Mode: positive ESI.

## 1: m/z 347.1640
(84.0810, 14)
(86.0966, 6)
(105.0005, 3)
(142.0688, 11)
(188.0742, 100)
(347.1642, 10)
C15H27N2O5S+; most likely C15H26N2O5S as [M+H]+. No structure assigned. Confidence 0.99. tR 8.5 min.
Fragment ions: m/z 84.0810 C5H10N+; m/z 86.0966 C5H12N+; m/z 142.0688 C7H12NS+; m/z 188.0742 C8H14NO2S+ loss of C7H13NO3; m/z 347.1642 C15H27N2O5S+ precursor
Candidates for C15H26N2O5S [M+H]+, with the chance of each: CC(C)CC(NC(=O)C1(CC(C)C)NC(C(=O)O)CS1)C(=O)O (in silico) (0.11); none of these (0.89)

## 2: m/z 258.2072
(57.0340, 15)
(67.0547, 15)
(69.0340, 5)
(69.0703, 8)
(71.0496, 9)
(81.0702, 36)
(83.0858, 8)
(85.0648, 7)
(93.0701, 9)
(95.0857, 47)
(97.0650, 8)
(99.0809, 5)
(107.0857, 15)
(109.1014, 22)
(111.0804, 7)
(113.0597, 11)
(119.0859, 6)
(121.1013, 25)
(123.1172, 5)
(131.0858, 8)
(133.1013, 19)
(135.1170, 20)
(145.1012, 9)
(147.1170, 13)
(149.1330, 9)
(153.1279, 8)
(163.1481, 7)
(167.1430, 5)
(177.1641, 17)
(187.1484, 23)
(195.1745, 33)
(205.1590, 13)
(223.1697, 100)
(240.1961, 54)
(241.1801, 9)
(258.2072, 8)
The ion is C14H28NO3+. Confidence 1.00. tR 8.6 min.
Fragment ions: m/z 57.0340 C3H5O+; m/z 67.0547 C5H7+ loss of C9H21NO3; m/z 69.0340 C4H5O+ loss of C10H23NO2; m/z 69.0703 C5H9+ loss of C9H19NO3; m/z 71.0496 C4H7O+ loss of C10H21NO2; m/z 81.0702 C6H9+ loss of C8H19NO3; m/z 83.0858 C6H11+ loss of C8H17NO3; m/z 85.0648 C5H9O+ loss of C9H19NO2; m/z 93.0701 C7H9+ loss of C7H19NO3; m/z 95.0857 C7H11+ loss of C7H17NO3; m/z 97.0650 C6H9O+ loss of C8H19NO2; m/z 99.0809 C6H11O+ loss of C8H17NO2; m/z 107.0857 C8H11+ loss of C6H17NO3; m/z 109.1014 C8H13+ loss of C6H15NO3; m/z 111.0804 C7H11O+ loss of C7H17NO2; m/z 113.0597 C6H9O2+ loss of C8H19NO; m/z 119.0859 C9H11+ loss of C5H17NO3; m/z 121.1013 C9H13+ loss of C5H15NO3; m/z 123.1172 C9H15+ loss of C5H13NO3; m/z 131.0858 C10H11+ loss of C4H17NO3; m/z 133.1013 C10H13+ loss of C4H15NO3; m/z 135.1170 C10H15+ loss of C4H13NO3; m/z 145.1012 C11H13+ loss of C3H15NO3; m/z 147.1170 C11H15+ loss of C3H13NO3; m/z 149.1330 C11H17+ loss of C3H11NO3; m/z 153.1279 C10H17O+ loss of C4H11NO2; m/z 163.1481 C12H19+ loss of C2H9NO3; m/z 167.1430 C11H19O+ loss of C3H9NO2; m/z 177.1641 C13H21+ loss of CH7NO3; m/z 187.1484 C14H19+ loss of H9NO3; m/z 195.1745 C13H23O+ loss of CH5NO2; m/z 205.1590 C14H21O+ loss of 2 H2O + NH3; m/z 223.1697 C14H23O2+ loss of H2O + NH3; m/z 240.1961 C14H26NO2+ loss of H2O; m/z 241.1801 C14H25O3+ loss of NH3; m/z 258.2072 C14H28NO3+ precursor

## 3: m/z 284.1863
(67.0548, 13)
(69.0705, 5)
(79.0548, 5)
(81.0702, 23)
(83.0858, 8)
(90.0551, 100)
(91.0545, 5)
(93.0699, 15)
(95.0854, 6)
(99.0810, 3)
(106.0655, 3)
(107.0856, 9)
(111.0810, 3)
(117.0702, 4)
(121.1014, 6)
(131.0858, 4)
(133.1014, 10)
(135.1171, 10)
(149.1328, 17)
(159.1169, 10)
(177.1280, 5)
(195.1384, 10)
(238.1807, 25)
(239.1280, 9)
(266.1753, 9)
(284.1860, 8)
The ion is C15H26NO4+. Confidence 0.99. tR 8.6 min.
Fragment ions: m/z 67.0548 C5H7+; m/z 69.0705 C5H9+; m/z 79.0548 C6H7+; m/z 81.0702 C6H9+; m/z 83.0858 C6H11+; m/z 90.0551 C3H8NO2+ loss of C12H18O2; m/z 91.0545 C7H7+ loss of C8H19NO4; m/z 93.0699 C7H9+ loss of C8H17NO4; m/z 95.0854 C7H11+ loss of C8H15NO4; m/z 107.0856 C8H11+ loss of C7H15NO4; m/z 121.1014 C9H13+ loss of C6H13NO4; m/z 131.0858 C10H11+ loss of C5H15NO4; m/z 133.1014 C10H13+ loss of C5H13NO4; m/z 135.1171 C10H15+ loss of C5H11NO4; m/z 149.1328 C11H17+ loss of C4H9NO4; m/z 159.1169 C12H15+ loss of C3H11NO4; m/z 177.1280 C12H17O+ loss of C3H9NO3; m/z 195.1384 C12H19O2+ loss of C3H7NO2; m/z 238.1807 C14H24NO2+ loss of CH2O2; m/z 239.1280 C13H19O4+ loss of C2H7N; m/z 266.1753 C15H24NO3+ loss of H2O; m/z 284.1860 C15H26NO4+ precursor

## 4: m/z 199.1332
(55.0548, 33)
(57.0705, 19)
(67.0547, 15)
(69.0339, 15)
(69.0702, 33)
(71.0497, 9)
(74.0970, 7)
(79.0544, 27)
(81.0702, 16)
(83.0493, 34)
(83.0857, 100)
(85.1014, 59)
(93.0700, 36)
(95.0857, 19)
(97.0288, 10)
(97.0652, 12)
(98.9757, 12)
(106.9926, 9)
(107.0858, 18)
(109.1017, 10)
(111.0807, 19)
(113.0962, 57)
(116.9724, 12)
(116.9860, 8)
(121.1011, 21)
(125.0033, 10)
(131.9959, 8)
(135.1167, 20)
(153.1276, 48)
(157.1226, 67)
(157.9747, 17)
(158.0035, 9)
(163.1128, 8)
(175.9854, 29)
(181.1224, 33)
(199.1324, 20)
The ion is C11H19O3+. Confidence 1.00. tR 8.7 min.
Fragment ions: m/z 55.0548 C4H7+ loss of C7H12O3; m/z 57.0705 C4H9+ loss of C7H10O3; m/z 67.0547 C5H7+ loss of C6H12O3; m/z 69.0339 C4H5O+ loss of C7H14O2; m/z 69.0702 C5H9+ loss of C6H10O3; m/z 71.0497 C4H7O+ loss of C7H12O2; m/z 79.0544 C6H7+ loss of C5H12O3; m/z 81.0702 C6H9+ loss of C5H10O3; m/z 83.0493 C5H7O+ loss of C6H12O2; m/z 83.0857 C6H11+ loss of C5H8O3; m/z 85.1014 C6H13+ loss of C5H6O3; m/z 93.0700 C7H9+ loss of C4H10O3; m/z 95.0857 C7H11+ loss of C4H8O3; m/z 97.0288 C5H5O2+ loss of C6H14O; m/z 97.0652 C6H9O+ loss of C5H10O2; m/z 107.0858 C8H11+ loss of C3H8O3; m/z 109.1017 C8H13+ loss of C3H6O3; m/z 111.0807 C7H11O+ loss of C4H8O2; m/z 113.0962 C7H13O+ loss of C4H6O2; m/z 121.1011 C9H13+ loss of C2H6O3; m/z 135.1167 C10H15+ loss of CH2O2 + H2O; m/z 153.1276 C10H17O+ loss of CH2O2; m/z 157.1226 C9H17O2+ loss of C2H2O; m/z 163.1128 C11H15O+ loss of 2 H2O; m/z 181.1224 C11H17O2+ loss of H2O; m/z 199.1324 C11H19O3+ precursor

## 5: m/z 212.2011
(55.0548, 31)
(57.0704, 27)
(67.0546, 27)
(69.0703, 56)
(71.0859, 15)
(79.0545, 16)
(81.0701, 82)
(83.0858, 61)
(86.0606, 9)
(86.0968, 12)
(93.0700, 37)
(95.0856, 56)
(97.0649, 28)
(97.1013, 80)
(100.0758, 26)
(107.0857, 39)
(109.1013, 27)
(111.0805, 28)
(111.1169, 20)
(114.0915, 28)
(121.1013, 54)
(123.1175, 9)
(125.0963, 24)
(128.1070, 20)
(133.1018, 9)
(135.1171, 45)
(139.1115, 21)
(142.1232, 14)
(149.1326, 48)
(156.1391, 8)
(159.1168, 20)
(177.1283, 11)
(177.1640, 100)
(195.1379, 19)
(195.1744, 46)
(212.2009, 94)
The ion is C13H26NO+. Confidence 1.00. tR 8.7 min.
Fragment ions: m/z 55.0548 C4H7+ loss of C9H19NO; m/z 57.0704 C4H9+ loss of C9H17NO; m/z 67.0546 C5H7+ loss of C8H19NO; m/z 69.0703 C5H9+ loss of C8H17NO; m/z 71.0859 C5H11+ loss of C8H15NO; m/z 79.0545 C6H7+ loss of C7H19NO; m/z 81.0701 C6H9+ loss of C7H17NO; m/z 83.0858 C6H11+ loss of C7H15NO; m/z 86.0606 C4H8NO+ loss of C9H18; m/z 86.0968 C5H12N+ loss of C8H14O; m/z 93.0700 C7H9+ loss of C6H17NO; m/z 95.0856 C7H11+ loss of C6H15NO; m/z 97.0649 C6H9O+ loss of C7H17N; m/z 97.1013 C7H13+ loss of C6H13NO; m/z 100.0758 C5H10NO+ loss of C8H16; m/z 107.0857 C8H11+ loss of C5H15NO; m/z 109.1013 C8H13+ loss of C5H13NO; m/z 111.0805 C7H11O+ loss of C6H15N; m/z 111.1169 C8H15+ loss of C5H11NO; m/z 114.0915 C6H12NO+ loss of C7H14; m/z 123.1175 C9H15+ loss of C4H11NO; m/z 125.0963 C8H13O+ loss of C5H13N; m/z 128.1070 C7H14NO+ loss of C6H12; m/z 135.1171 C10H15+ loss of C3H11NO; m/z 139.1115 C9H15O+ loss of C4H11N; m/z 142.1232 C8H16NO+ loss of C5H10; m/z 149.1326 C11H17+ loss of C2H9NO; m/z 156.1391 C9H18NO+ loss of C4H8; m/z 177.1640 C13H21+ loss of H2O + NH3; m/z 195.1744 C13H23O+ loss of NH3; m/z 212.2009 C13H26NO+ precursor

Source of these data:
Source given for the study: 818|Bacteroides thetaiotaomicron
Instrument: Q Exactive
Run details: extract: C18 SPE, methanol-water (1:1); medium: PSB; time: 72 h; treatment: Buns extract; method: C18 reverse phase, positive mode, Q Exactive
Data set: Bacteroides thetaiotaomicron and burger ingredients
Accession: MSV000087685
